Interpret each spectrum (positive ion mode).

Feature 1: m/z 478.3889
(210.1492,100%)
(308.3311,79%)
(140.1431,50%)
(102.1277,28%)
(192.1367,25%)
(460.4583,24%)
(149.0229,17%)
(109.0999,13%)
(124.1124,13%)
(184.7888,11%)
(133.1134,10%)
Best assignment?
The ion is C29H52NO4+. Eluted at 45.5 min.
Assigned peaks: 149.0229 = C8H5O3+ | 210.1492 = C12H20NO2+ | 308.3311 = C21H42N+ (loss of C8H10O4)

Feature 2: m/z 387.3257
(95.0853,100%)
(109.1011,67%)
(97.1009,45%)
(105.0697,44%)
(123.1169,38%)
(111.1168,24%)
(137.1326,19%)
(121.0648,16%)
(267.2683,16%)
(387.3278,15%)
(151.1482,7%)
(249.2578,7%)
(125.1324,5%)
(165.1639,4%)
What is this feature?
The ion is C26H43O2+. Eluted at 45.0 min.
Assigned peaks: 95.0853 = C7H11+ | 97.1009 = C7H13+ | 105.0697 = C8H9+ | 109.1011 = C8H13+ | 111.1168 = C8H15+ | 121.0648 = C8H9O+ | 123.1169 = C9H15+ | 125.1324 = C9H17+ | 137.1326 = C10H17+ | 151.1482 = C11H19+ | 249.2578 = C18H33+ (loss of C8H10O2) | 267.2683 = C18H35O+ (loss of C8H8O) | 387.3278 = C26H43O2+ (precursor)

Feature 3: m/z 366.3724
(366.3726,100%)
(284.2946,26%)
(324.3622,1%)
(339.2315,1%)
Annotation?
The ion is C24H48NO+. Eluted at 44.0 min.
Candidates for C24H47NO [M+H]+, with the chance of each: N-cyclohexyloctadecanamide, CCCCCCCCCCCCCCCCCC(=O)NC1CCCCC1 (14%) | N-(3-ethylcyclobutyl)octadecanamide, CCCCCCCCCCCCCCCCCC(=O)NC1CC(CC)C1 (3%) | something else (83%)
Assigned peaks: 284.2946 = C18H38NO+ (loss of C6H10) | 324.3622 = C22H46N+ (loss of C2H2O) | 366.3726 = C24H48NO+ (precursor)

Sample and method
Organism: Homo sapiens
Acquired on: LTQ Orbitrap Velos
Preparation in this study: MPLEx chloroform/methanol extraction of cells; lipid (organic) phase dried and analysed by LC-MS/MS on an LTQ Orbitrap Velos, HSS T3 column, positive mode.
Sample: treatment: icMERS-CoV infection; time: 0 h; material: primary lung fibroblasts; method: lipidomics LC-MS/MS, positive mode, HSS T3, LTQ Orbitrap Velos
Title: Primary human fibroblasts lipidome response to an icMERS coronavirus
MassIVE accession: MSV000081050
